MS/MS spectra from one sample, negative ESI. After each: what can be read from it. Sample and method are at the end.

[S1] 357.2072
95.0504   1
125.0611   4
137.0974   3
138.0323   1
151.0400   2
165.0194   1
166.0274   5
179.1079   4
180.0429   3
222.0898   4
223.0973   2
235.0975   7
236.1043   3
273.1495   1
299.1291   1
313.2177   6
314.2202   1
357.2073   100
Fragments: 313.2177 C21H29O2-, 235.0975 C13H15O4-, 179.1079 C11H15O2-, 125.0611 C7H9O2-. The ion is C22H29O4-. Collision energy 27.5.

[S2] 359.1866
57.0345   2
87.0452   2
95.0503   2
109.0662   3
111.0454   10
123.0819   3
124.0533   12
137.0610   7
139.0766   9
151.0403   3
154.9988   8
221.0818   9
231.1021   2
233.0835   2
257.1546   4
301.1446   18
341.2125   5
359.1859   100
Peaks explained: 301.1446 C18H21O4-, 221.0818 C12H13O4-, 139.0766 C8H11O2-, 111.0454 C6H7O2-. Likely formula C21H28O5 ([M-H]-, ion C21H27O5-). Collision energy 27.5.

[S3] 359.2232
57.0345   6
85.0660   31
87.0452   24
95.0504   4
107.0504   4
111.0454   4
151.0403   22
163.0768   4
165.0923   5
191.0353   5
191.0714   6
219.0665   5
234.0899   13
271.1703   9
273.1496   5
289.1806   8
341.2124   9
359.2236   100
Fragments: 87.0452 C4H7O2-, 85.0660 C5H9O-. Likely formula C22H32O4 ([M-H]-, ion C22H31O4-). Collision energy 27.5.

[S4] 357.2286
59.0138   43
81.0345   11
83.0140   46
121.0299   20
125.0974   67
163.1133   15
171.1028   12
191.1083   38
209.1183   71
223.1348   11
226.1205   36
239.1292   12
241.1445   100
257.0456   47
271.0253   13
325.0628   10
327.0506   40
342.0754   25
Assigned ions: 241.1445 C13H21O4-, 209.1183 C12H17O3-, 125.0974 C8H13O-, 83.0140 C4H3O2-. The ion is C19H33O6-. Collision energy 27.5.

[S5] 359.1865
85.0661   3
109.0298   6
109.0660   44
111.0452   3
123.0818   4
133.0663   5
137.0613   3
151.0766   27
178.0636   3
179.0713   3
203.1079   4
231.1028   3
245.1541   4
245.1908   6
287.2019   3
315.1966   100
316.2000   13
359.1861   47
Main product ions: 315.1966 C20H27O3-, 151.0766 C9H11O2-, 109.0660 C7H9O-, 109.0298 C6H5O2-. Likely formula C21H28O5 ([M-H]-, ion C21H27O5-). Collision energy 27.5.
Ranked candidates for C21H28O5 [M-H]-: CC(C)C(=O)c1c(O)cc(O)c2c1OC13CCCC2C1CCC(C)(C)O3 0.21; none of these 0.79

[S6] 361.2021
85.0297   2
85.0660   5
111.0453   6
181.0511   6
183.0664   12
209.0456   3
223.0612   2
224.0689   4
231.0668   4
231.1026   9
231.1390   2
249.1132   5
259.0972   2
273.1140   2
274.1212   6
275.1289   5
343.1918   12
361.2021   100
Fragments: 343.1918 C21H27O4-, 231.1026 C14H15O3-, 183.0664 C9H11O4-, 181.0511 C9H9O4-, 111.0453 C6H7O2-, 85.0660 C5H9O-. The ion is C21H29O5-. Collision energy 27.5.

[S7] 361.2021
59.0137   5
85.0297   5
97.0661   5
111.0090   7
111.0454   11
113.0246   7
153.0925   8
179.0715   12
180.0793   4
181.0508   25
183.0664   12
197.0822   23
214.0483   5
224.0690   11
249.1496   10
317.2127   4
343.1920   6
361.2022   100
Fragment formulas: 197.0822 C10H13O4-, 181.0508 C9H9O4-. The ion is C21H29O5-. Collision energy 27.5.

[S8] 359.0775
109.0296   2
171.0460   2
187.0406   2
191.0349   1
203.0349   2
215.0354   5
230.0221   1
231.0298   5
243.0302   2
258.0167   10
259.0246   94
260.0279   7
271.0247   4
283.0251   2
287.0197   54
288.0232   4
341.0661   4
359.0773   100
Peaks explained: 259.0246 C13H7O6-, 231.0298 C12H7O5-, 215.0354 C12H7O4-. The ion is C18H15O8-. Collision energy 27.5.

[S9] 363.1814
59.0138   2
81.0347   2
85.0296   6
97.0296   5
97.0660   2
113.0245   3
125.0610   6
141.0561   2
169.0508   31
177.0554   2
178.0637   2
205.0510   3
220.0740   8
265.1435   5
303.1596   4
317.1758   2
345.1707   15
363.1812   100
Fragments: 345.1707 C20H25O5-, 169.0508 C8H9O4-, 125.0610 C7H9O2-, 85.0296 C4H5O2-. The ion is C20H27O6-. Collision energy 27.5.

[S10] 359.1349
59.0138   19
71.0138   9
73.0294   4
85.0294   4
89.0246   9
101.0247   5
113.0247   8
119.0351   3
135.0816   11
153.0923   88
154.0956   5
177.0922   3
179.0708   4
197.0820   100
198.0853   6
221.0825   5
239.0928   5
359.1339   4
Likely formula C16H24O9 ([M-H]-, ion C16H23O9-). Collision energy 27.5.

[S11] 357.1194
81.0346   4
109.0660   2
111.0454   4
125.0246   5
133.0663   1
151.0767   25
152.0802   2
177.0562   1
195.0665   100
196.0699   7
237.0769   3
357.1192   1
Fragments: 195.0665 C10H11O4-, 151.0767 C9H11O2-, 125.0246 C6H5O3-, 111.0454 C6H7O2-. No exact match. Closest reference: Phloracetophenone 4'-O-glucoside, CC(=O)c1c(O)cc(OC2OC(CO)C(O)C(O)C2O)cc1O ([M-H]- 329.0878), shifted by +28.0313 (+C2H4). 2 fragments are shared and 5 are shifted. Likely C16H22O9, observed as [M-H]-. Treat the relationship as a lead only. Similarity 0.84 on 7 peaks. Collision energy 27.5.

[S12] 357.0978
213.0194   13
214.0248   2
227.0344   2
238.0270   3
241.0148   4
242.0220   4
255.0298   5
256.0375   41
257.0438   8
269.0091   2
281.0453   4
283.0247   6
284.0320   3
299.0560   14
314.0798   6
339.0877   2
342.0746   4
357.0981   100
Assigned ions: 339.0877 C19H15O6-, 299.0560 C16H11O6-, 281.0453 C16H9O5-, 227.0344 C13H7O4-. Likely formula C19H18O7 ([M-H]-, ion C19H17O7-). Collision energy 27.5.

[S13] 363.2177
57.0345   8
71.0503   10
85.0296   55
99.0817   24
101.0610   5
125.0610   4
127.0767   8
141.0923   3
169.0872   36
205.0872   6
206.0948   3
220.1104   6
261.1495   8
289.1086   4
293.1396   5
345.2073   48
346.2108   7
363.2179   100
Assigned ions: 345.2073 C21H29O4-, 169.0872 C9H13O3-, 99.0817 C6H11O-, 85.0296 C4H5O2-. Likely formula C21H32O5 ([M-H]-, ion C21H31O5-). Collision energy 27.5.
Ranked candidates for C21H32O5 [M-H]-: CCC(C)C(=O)C1C(=O)C(O)(C(=O)CC=C(C)C)C(CC=C(C)C)C1O 0.09; CC(C)=CCC1C(=O)C(C(=O)CC(C)C)C(=O)C1(O)C(=O)CCC(C)C 0.08; none of these 0.83

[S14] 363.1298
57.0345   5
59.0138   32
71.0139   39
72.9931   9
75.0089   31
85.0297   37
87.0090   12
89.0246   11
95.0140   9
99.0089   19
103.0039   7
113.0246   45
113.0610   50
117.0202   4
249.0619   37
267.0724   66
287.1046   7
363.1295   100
The ion is C15H23O10-. Collision energy 27.5.

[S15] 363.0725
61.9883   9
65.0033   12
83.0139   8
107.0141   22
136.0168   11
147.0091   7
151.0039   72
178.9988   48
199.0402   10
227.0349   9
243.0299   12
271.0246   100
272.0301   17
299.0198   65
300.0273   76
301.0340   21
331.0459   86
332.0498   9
Fragments: 331.0459 C16H11O8-, 243.0299 C13H7O5-, 227.0349 C13H7O4-, 199.0402 C12H7O3-, 83.0139 C4H3O2-, 65.0033 C4HO-. Likely formula C17H16O9 ([M-H]-, ion C17H15O9-). Collision energy 27.5.
Ranked candidates for C17H16O9 [M-H]-: COC1(O)C(=O)c2c(O)cc(O)cc2OC1(OC)c1ccc(O)c(O)c1 0.41; COC1(O)C=CC(c2oc3cc(O)cc(O)c3c(=O)c2O)=CC1(O)OC 0.03; CCOC1(c2ccc(O)c(O)c2)Oc2cc(O)cc(O)c2C(=O)C1(O)O 0.03; none of these 0.53

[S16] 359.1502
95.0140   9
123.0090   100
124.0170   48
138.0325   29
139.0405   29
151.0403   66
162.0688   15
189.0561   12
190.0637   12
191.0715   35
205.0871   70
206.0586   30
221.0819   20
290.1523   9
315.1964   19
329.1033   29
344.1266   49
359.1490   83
Fragments: 205.0871 C12H13O3-, 191.0715 C11H11O3-, 151.0403 C8H7O3-, 139.0405 C7H7O3-. Likely formula C20H24O6 ([M-H]-, ion C20H23O6-). Collision energy 27.5.

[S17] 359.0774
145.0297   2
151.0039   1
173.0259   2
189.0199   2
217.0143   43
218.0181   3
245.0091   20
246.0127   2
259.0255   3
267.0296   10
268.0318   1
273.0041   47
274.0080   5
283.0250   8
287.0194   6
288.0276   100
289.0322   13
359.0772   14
The ion is C18H15O8-. Collision energy 27.5.

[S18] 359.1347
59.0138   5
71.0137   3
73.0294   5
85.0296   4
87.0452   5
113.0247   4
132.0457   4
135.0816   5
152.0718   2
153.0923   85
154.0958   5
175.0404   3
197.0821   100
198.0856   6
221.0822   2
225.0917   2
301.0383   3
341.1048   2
Assigned ions: 197.0821 C10H13O4-, 153.0923 C9H13O2-, 73.0294 C3H5O2-, 59.0138 C2H3O2-. Likely formula C16H24O9 ([M-H]-, ion C16H23O9-). Collision energy 27.5.

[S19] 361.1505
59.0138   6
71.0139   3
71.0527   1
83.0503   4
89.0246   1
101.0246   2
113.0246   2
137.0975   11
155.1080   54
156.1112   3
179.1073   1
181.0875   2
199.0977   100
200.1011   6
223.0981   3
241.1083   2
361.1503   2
Fragments: 199.0977 C10H15O4-, 155.1080 C9H15O2-. Likely formula C16H26O9 ([M-H]-, ion C16H25O9-). Collision energy 27.5.
Ranked candidates for C16H26O9 [M-H]-: CC(=CCCC(C)CC(=O)O)C(=O)OC1OC(CO)C(O)C(O)C1O (in silico) 0.07; CC(CC=CCC(C)C(=O)OC1OC(CO)C(O)C(O)C1O)C(=O)O (in silico) 0.03; none of these 0.90

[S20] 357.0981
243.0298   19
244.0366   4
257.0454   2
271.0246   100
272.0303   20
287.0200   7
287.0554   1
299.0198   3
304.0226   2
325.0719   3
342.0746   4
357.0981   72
Likely formula C19H18O7 ([M-H]-, ion C19H17O7-). Collision energy 27.5.
Ranked candidates for C19H18O7 [M-H]-: C=C(C)C(O)Cc1c(OC)cc2oc3c(O)ccc(O)c3c(=O)c2c1O 0.30; C=C(C)C(O)Cc1cc2c(=O)c3c(O)ccc(O)c3oc2c(OC)c1O 0.18; COc1c(O)cc2oc3cc(O)cc(O)c3c(=O)c2c1CC(=O)C(C)C (in silico) 0.03; none of these 0.49

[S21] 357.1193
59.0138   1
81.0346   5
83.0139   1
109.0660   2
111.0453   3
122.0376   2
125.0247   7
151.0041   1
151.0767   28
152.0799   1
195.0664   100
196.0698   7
Assigned ions: 195.0664 C10H11O4-, 151.0767 C9H11O2-. Likely formula C16H22O9 ([M-H]-, ion C16H21O9-). Likely class: Organooxygen compounds. Collision energy 27.5.

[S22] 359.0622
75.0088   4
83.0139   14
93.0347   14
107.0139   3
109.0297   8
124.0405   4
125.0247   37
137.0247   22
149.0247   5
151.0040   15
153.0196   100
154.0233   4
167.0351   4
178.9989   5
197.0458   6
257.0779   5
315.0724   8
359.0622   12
Assigned ions: 153.0196 C7H5O4-, 137.0247 C7H5O3-, 125.0247 C6H5O3-, 109.0297 C6H5O2-, 93.0347 C6H5O-, 83.0139 C4H3O2-. Likely formula C14H16O11 ([M-H]-, ion C14H15O11-). Collision energy 27.5.
Ranked candidates for C14H16O11 [M-H]-: O=C(O)C(=O)c1c(O)cc(OC2OC(CO)C(O)C(O)C2O)cc1O (in silico) 0.09; O=C(O)C(=O)c1c(O)cc(O)cc1OC1OC(CO)C(O)C(O)C1O (in silico) 0.04; none of these 0.87

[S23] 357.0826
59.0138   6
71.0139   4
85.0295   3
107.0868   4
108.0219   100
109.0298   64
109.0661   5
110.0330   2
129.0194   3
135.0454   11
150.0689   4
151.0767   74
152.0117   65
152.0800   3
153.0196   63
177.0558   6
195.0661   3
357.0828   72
Assigned ions: 153.0196 C7H5O4-, 151.0767 C9H11O2-, 109.0298 C6H5O2-. Likely formula C15H18O10 ([M-H]-, ion C15H17O10-). Collision energy 27.5.

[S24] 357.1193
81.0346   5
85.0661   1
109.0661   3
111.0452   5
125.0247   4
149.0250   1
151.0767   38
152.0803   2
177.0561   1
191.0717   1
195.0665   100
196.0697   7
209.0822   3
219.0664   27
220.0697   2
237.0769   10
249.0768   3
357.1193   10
Fragment formulas: 237.0769 C12H13O5-, 219.0664 C12H11O4-, 195.0665 C10H11O4-, 151.0767 C9H11O2-, 111.0452 C6H7O2-, 81.0346 C5H5O-. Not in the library, but it fragments like Phloracetophenone 4'-O-glucoside (CC(=O)c1c(O)cc(OC2OC(CO)C(O)C(O)C2O)cc1O) offset by +28.0313 = +C2H4. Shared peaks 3, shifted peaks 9. Ion C16H21O9-, neutral C16H22O9. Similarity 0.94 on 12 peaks. Collision energy 27.5.

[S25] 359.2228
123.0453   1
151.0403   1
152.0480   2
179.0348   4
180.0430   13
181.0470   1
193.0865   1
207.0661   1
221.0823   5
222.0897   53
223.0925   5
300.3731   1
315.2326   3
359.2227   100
Assigned ions: 315.2326 C21H31O2-, 221.0823 C12H13O4-, 179.0348 C9H7O4-. Likely formula C22H32O4 ([M-H]-, ion C22H31O4-). Collision energy 27.5.

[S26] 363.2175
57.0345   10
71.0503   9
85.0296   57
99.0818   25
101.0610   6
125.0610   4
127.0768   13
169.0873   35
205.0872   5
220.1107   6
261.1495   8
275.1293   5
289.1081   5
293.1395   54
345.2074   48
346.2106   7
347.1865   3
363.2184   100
Fragment formulas: 345.2074 C21H29O4-, 293.1395 C16H21O5-, 85.0296 C4H5O2-. Likely formula C21H32O5 ([M-H]-, ion C21H31O5-). Collision energy 27.5.
Ranked candidates for C21H32O5 [M-H]-: CCC(C)C(=O)C1C(=O)C(O)(C(=O)CC=C(C)C)C(CC=C(C)C)C1O 0.09; CC(C)=CCC1C(=O)C(C(=O)CC(C)C)C(=O)C1(O)C(=O)CCC(C)C 0.08; none of these 0.83

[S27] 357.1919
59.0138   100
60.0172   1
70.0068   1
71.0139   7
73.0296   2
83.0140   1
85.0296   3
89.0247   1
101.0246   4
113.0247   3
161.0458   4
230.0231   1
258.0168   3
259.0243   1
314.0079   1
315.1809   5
Main product ions: 315.1809 C16H27O6-, 101.0246 C4H5O3-, 71.0139 C3H3O2-, 59.0138 C2H3O2-. Likely formula C18H30O7 ([M-H]-, ion C18H29O7-). Collision energy 27.5.

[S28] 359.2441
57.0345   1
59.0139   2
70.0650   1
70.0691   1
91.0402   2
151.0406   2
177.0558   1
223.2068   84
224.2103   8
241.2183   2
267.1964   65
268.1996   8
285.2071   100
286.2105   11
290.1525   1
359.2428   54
Assigned ions: 285.2071 C16H29O4-, 267.1964 C16H27O3-, 223.2068 C15H27O-. The ion is C19H35O6-. Collision energy 27.5.

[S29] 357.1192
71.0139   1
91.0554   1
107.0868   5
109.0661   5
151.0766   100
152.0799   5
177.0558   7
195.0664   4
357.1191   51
Peaks explained: 177.0558 C10H9O3-, 151.0766 C9H11O2-, 109.0661 C7H9O-. Likely formula C16H22O9 ([M-H]-, ion C16H21O9-). Collision energy 27.5.
Ranked candidates for C16H22O9 [M-H]-: COc1ccc(CCC(=O)O)c(OC2OC(CO)C(O)C(O)C2O)c1 0.08; CCCc1cc(O)cc(OC2OC(O)C(O)C(O)C2CO)c1C(=O)O 0.05; none of these 0.87

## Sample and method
Source given for the study: Hypericum longistylum
Acquired on: Q Exactive
Dataset: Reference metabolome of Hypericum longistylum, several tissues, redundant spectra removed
